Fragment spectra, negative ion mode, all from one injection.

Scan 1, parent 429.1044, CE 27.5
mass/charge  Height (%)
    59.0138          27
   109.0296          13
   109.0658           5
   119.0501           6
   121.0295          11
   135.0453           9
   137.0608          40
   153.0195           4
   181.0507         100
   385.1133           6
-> Ion C18H21O12-, likely [M-H]- of C18H22O12; structure open. Likely class: Organooxygen compounds.
Fragment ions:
59.0138 C2H3O2-
109.0296 C6H5O2-
109.0658 C7H9O-
119.0501 C8H7O-
121.0295 C7H5O2-
135.0453 C8H7O2-
137.0608 C8H9O2-
153.0195 C7H5O4-
181.0507 C9H9O4-
385.1133 C17H21O10- loss of CO2

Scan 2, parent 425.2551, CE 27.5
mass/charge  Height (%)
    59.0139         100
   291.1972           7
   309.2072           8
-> The ion is C23H37O7-.
Fragment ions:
59.0139 C2H3O2-
291.1972 C18H27O3- loss of C5H10O4
309.2072 C18H29O4- loss of C5H8O3

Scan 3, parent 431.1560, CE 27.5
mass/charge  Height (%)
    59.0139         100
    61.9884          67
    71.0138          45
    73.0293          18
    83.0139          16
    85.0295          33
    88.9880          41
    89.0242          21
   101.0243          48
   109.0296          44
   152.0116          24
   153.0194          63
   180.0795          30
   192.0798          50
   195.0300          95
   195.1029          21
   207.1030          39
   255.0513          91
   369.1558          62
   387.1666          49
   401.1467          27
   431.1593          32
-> The ion is C19H27O11-.
Fragment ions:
59.0139 C2H3O2-
71.0138 C3H3O2-
73.0293 C3H5O2-
83.0139 C4H3O2-
85.0295 C4H5O2-
88.9880 C2HO4-
89.0242 C3H5O3-
101.0243 C4H5O3-
109.0296 C6H5O2-
152.0116 C7H4O4-•
153.0194 C7H5O4-
180.0795 C10H12O3-•
192.0798 C11H12O3-•
195.0300 C9H7O5-
195.1029 C11H15O3-
207.1030 C12H15O3-
255.0513 C11H11O7- loss of C8H16O4
369.1558 C18H25O8- loss of CH2O3
387.1666 C18H27O9- loss of CO2
401.1467 C18H25O10- loss of CH2O
431.1593 precursor

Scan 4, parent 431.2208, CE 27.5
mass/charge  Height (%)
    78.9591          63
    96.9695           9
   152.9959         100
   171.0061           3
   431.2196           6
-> [M-H]- of LPA 18:3, C21H37O7P.
Fragment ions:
78.9591 O3P-
96.9695 H2O4P-
152.9959 C3H6O5P-
431.2196 precursor

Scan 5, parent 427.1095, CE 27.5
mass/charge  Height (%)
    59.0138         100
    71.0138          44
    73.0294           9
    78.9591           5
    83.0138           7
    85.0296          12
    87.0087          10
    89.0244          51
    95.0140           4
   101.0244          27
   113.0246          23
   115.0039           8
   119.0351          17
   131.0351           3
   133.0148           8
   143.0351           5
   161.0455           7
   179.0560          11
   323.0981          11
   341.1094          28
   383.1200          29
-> The ion is C15H23O14-. Likely class: Organooxygen compounds.
Fragment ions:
59.0138 C2H3O2-
71.0138 C3H3O2-
73.0294 C3H5O2-
83.0138 C4H3O2-
85.0296 C4H5O2-
87.0087 C3H3O3-
89.0244 C3H5O3-
101.0244 C4H5O3-
113.0246 C5H5O3-
115.0039 C4H3O4-
119.0351 C4H7O4-
133.0148 C4H5O5-
143.0351 C6H7O4-
161.0455 C6H9O5-
179.0560 C6H11O6-
323.0981 C12H19O10- loss of C3H4O4
341.1094 C12H21O11- loss of C3H2O3
383.1200 C14H23O12- loss of CO2

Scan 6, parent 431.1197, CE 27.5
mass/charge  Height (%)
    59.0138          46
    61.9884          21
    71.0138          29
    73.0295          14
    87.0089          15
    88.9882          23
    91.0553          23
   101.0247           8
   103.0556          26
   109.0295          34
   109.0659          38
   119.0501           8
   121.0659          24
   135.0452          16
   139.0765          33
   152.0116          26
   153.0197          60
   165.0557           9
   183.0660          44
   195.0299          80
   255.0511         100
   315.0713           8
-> The ion is C18H23O12-.
Fragment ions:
59.0138 C2H3O2-
71.0138 C3H3O2-
73.0295 C3H5O2-
87.0089 C3H3O3-
88.9882 C2HO4-
91.0553 C7H7-
101.0247 C4H5O3-
103.0556 C8H7-
109.0295 C6H5O2-
109.0659 C7H9O-
119.0501 C8H7O-
121.0659 C8H9O-
135.0452 C8H7O2-
139.0765 C8H11O2-
152.0116 C7H4O4-•
153.0197 C7H5O4-
165.0557 C9H9O3-
183.0660 C9H11O4-
195.0299 C9H7O5-
255.0511 C11H11O7- loss of C7H12O5

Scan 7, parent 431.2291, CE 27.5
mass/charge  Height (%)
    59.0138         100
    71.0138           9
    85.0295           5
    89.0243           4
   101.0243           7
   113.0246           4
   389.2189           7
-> The ion is C21H35O9-.
Fragment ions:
59.0138 C2H3O2-
71.0138 C3H3O2-
85.0295 C4H5O2-
101.0243 C4H5O3-
113.0246 C5H5O3-
389.2189 C19H33O8- loss of C2H2O

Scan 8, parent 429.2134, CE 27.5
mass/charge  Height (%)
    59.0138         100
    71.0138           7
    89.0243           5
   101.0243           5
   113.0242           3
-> The ion is C21H33O9-.
Fragment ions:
59.0138 C2H3O2-
71.0138 C3H3O2-
89.0243 C3H5O3-
101.0243 C4H5O3-

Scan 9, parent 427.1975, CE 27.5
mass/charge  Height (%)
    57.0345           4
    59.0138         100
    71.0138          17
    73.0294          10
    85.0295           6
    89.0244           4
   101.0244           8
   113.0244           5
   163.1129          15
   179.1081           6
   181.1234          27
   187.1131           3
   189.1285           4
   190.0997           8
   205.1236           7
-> Ion C21H31O9-, likely [M-H]- of C21H32O9; structure open.
Fragment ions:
59.0138 C2H3O2-
71.0138 C3H3O2-
73.0294 C3H5O2-
85.0295 C4H5O2-
89.0244 C3H5O3-
101.0244 C4H5O3-
113.0244 C5H5O3-
163.1129 C11H15O-
179.1081 C11H15O2-
181.1234 C11H17O2-
189.1285 C13H17O-
205.1236 C13H17O2-

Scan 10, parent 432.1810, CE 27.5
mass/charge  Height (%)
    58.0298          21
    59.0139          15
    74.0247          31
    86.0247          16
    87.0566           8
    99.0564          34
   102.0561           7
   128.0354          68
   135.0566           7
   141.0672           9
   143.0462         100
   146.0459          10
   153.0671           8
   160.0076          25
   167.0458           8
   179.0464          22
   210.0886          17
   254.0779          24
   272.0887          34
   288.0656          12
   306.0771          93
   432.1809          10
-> Ion C18H30N3O7S-, likely [M-H]- of C18H31N3O7S; structure open. Likely class: Carboxylic acids and derivatives.
Possible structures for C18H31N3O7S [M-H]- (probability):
CCCCCC(CC=O)SCC(NC(=O)CCC(N)C(=O)O)C(=O)NCC(=O)O 11%
CCCCCC(=O)CCSCC(NC(=O)CCC(N)C(=O)O)C(=O)NCC(=O)O (in silico) 11%
something else 78%
Fragment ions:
58.0298 C2H4NO-
59.0139 C2H3O2-
74.0247 C2H4NO2-
86.0247 C3H4NO2-
87.0566 C3H7N2O-
99.0564 C4H7N2O-
102.0561 C4H8NO2-
128.0354 C5H6NO3-
135.0566 C7H7N2O-
141.0672 C6H9N2O2-
143.0462 C5H7N2O3-
146.0459 C5H8NO4-
153.0671 C7H9N2O2-
160.0076 C5H6NO3S-
167.0458 C7H7N2O3-
179.0464 C8H7N2O3-
210.0886 C9H12N3O3-
254.0779 C10H12N3O5- loss of C8H18O2S
272.0887 C10H14N3O6- loss of C8H16OS
288.0656 C10H14N3O5S- loss of C8H16O2
306.0771 C10H16N3O6S- loss of C8H14O
432.1809 precursor

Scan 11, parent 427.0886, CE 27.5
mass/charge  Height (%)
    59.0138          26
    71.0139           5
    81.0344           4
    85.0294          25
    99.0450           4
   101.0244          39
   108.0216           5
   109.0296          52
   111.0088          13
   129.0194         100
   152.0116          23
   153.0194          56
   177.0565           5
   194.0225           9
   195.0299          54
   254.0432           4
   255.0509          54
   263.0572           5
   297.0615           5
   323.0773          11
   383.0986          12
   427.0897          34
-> Ion C18H19O12-, likely [M-H]- of C18H20O12; structure open.
Fragment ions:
59.0138 C2H3O2-
71.0139 C3H3O2-
81.0344 C5H5O-
85.0294 C4H5O2-
99.0450 C5H7O2-
101.0244 C4H5O3-
109.0296 C6H5O2-
111.0088 C5H3O3-
129.0194 C5H5O4-
152.0116 C7H4O4-•
153.0194 C7H5O4-
177.0565 C10H9O3-
195.0299 C9H7O5-
255.0509 C11H11O7- loss of C7H8O5
263.0572 C13H11O6- loss of C5H8O6
297.0615 C13H13O8- loss of C5H6O4
323.0773 C15H15O8- loss of C3H4O4
383.0986 C17H19O10- loss of CO2
427.0897 precursor

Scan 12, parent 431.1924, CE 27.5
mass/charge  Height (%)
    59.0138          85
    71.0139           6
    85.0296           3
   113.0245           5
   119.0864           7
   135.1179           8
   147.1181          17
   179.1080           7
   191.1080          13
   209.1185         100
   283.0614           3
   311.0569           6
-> Ion C20H31O10-, likely [M+CH3COO]- of C18H28O8; structure open.
Fragment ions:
59.0138 C2H3O2-
71.0139 C3H3O2-
113.0245 C5H5O3-
119.0864 C9H11-
135.1179 C10H15-
147.1181 C11H15-
179.1080 C11H15O2-
191.1080 C12H15O2-
209.1185 C12H17O3-

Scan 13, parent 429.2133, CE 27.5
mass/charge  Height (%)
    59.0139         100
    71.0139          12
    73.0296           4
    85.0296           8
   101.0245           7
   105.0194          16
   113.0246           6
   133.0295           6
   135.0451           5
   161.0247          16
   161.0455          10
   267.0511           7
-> The ion is C21H33O9-.
Fragment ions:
59.0139 C2H3O2-
71.0139 C3H3O2-
73.0296 C3H5O2-
85.0296 C4H5O2-
101.0245 C4H5O3-
105.0194 C3H5O4-
113.0246 C5H5O3-
133.0295 C8H5O2-
135.0451 C8H7O2-
161.0247 C9H5O3-
161.0455 C6H9O5-

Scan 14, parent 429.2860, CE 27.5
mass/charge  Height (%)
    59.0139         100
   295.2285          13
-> Best ion formula, uncertain: C23H41O7-.
Fragment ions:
59.0139 C2H3O2-
295.2285 C18H31O3- loss of C5H10O4

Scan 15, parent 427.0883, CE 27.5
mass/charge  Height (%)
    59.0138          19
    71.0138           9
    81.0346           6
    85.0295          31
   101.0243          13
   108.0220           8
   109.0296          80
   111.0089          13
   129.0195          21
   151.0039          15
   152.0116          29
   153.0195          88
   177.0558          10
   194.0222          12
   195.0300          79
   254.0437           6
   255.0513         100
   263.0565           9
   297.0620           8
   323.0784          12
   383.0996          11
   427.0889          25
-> Ion C18H19O12-, likely [M-H]- of C18H20O12; structure open.
Fragment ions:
59.0138 C2H3O2-
71.0138 C3H3O2-
81.0346 C5H5O-
85.0295 C4H5O2-
101.0243 C4H5O3-
109.0296 C6H5O2-
111.0089 C5H3O3-
129.0195 C5H5O4-
152.0116 C7H4O4-•
153.0195 C7H5O4-
177.0558 C10H9O3-
194.0222 C9H6O5-•
195.0300 C9H7O5-
255.0513 C11H11O7- loss of C7H8O5
263.0565 C13H11O6- loss of C5H8O6
297.0620 C13H13O8- loss of C5H6O4
323.0784 C15H15O8- loss of C3H4O4
383.0996 C17H19O10- loss of CO2
427.0889 precursor

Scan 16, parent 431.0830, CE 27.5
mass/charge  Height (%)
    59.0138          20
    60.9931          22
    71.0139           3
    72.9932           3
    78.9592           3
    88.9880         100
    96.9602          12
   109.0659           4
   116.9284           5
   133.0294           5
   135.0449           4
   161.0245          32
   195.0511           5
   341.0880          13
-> C17H19O13- fits the precursor and fragments; [M-H]- of C17H20O13. Structure not assigned.
Fragment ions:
59.0138 C2H3O2-
60.9931 CHO3-
88.9880 C2HO4-
133.0294 C8H5O2-
135.0449 C8H7O2-
161.0245 C9H5O3-
195.0511 C6H11O7-
341.0880 C15H17O9- loss of C2H2O4

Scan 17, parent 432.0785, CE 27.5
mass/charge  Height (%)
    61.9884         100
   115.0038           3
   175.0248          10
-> Precursor ion composition C16H18NO13-; no structure assigned.
Fragment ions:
175.0248 C6H7O6-

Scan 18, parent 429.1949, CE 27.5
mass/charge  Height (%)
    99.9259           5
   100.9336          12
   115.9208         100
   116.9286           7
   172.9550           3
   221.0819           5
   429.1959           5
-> No confident match or formula.

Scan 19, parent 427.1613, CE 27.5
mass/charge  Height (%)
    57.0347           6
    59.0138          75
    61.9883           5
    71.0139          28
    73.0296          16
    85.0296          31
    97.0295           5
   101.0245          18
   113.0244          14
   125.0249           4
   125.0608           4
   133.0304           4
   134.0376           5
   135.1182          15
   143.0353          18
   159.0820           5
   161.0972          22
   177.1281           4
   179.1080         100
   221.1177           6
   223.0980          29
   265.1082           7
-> Ion C20H27O10-, likely [M-H]- of C20H28O10; structure open.
Fragment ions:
57.0347 C3H5O-
59.0138 C2H3O2-
71.0139 C3H3O2-
73.0296 C3H5O2-
85.0296 C4H5O2-
97.0295 C5H5O2-
101.0245 C4H5O3-
113.0244 C5H5O3-
125.0249 C6H5O3-
125.0608 C7H9O2-
135.1182 C10H15-
143.0353 C6H7O4-
159.0820 C11H11O-
161.0972 C11H13O-
177.1281 C12H17O-
179.1080 C11H15O2-
221.1177 C13H17O3-
223.0980 C12H15O4-
265.1082 C14H17O5- loss of C6H10O5

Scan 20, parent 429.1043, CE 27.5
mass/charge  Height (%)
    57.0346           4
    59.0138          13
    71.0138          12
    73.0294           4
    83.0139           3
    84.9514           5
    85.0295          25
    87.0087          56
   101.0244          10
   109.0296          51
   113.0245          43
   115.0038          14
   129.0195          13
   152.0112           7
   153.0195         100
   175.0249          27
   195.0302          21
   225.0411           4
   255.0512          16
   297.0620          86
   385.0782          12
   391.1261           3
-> Ion C18H21O12-, likely [M-H]- of C18H22O12; structure open.
Fragment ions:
59.0138 C2H3O2-
71.0138 C3H3O2-
85.0295 C4H5O2-
87.0087 C3H3O3-
101.0244 C4H5O3-
109.0296 C6H5O2-
113.0245 C5H5O3-
115.0038 C4H3O4-
129.0195 C5H5O4-
153.0195 C7H5O4-
175.0249 C6H7O6-
195.0302 C9H7O5-
225.0411 C10H9O6-
255.0512 C11H11O7- loss of C7H10O5
297.0620 C13H13O8- loss of C5H8O4
385.0782 C16H17O11- loss of C2H4O

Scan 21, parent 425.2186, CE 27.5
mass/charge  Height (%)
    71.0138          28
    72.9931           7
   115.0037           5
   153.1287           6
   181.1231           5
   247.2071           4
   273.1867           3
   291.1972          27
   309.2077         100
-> Ion C22H33O8-, likely [M-H]- of C22H34O8; structure open.
Fragment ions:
71.0138 C3H3O2-
72.9931 C2HO3-
115.0037 C4H3O4-
153.1287 C10H17O-
181.1231 C11H17O2-
247.2071 C17H27O- loss of C5H6O7
291.1972 C18H27O3- loss of C4H6O5
309.2077 C18H29O4- loss of C4H4O4

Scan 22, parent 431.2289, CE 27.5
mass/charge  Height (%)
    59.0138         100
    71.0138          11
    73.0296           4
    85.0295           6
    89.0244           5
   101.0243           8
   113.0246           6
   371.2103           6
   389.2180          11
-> The ion is C21H35O9-.
Fragment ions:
59.0138 C2H3O2-
71.0138 C3H3O2-
73.0296 C3H5O2-
85.0295 C4H5O2-
89.0244 C3H5O3-
101.0243 C4H5O3-
113.0246 C5H5O3-
389.2180 C19H33O8- loss of C2H2O

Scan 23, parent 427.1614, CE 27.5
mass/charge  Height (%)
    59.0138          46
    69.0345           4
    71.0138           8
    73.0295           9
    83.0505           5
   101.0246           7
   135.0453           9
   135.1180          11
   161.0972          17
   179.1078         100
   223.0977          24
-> Ion C20H27O10-, likely [M-H]- of C20H28O10; structure open.
Fragment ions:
59.0138 C2H3O2-
71.0138 C3H3O2-
73.0295 C3H5O2-
83.0505 C5H7O-
101.0246 C4H5O3-
135.0453 C8H7O2-
135.1180 C10H15-
161.0972 C11H13O-
179.1078 C11H15O2-
223.0977 C12H15O4-

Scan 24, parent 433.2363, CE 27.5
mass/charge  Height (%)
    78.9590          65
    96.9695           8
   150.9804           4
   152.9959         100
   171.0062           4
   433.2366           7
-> Ion C21H38O7P-, likely [M-H]- of C21H39O7P; structure open. Likely class: Glycerophospholipids.
Fragment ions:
78.9590 O3P-
96.9695 H2O4P-
152.9959 C3H6O5P-
433.2366 precursor

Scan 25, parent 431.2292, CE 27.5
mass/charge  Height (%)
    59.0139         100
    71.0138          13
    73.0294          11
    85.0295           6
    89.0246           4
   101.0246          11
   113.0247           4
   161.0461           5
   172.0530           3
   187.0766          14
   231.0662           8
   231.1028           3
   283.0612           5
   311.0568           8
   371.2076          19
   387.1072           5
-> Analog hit: 3,5,5-Trimethyl-4-[3-(beta-D-glucopyranosyloxy)butyl]-2-cyclohexene-1-one | CC1=CC(=O)CC(C)(C)C1CCC(C)OC1OC(CO)C(O)C(O)C1O | [M+HCOO]- | delta +14.0157 | +CH2. Formula C20H34O7, [M+HCOO]-. Reads as one more CH2 (methylated form or homolog). The link is tentative. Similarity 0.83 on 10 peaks.
Fragment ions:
59.0139 C2H3O2-
71.0138 C3H3O2-
73.0294 C3H5O2-
85.0295 C4H5O2-
89.0246 C3H5O3-
101.0246 C4H5O3-
113.0247 C5H5O3-
161.0461 C6H9O5-
371.2076 C19H31O7- loss of C2H4O2

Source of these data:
Organism listed for the study: Alsophila spinulosa
MS platform: Q Exactive
Data set: Reference metabolome of Alsophila spinulosa, several tissues, redundant spectra removed
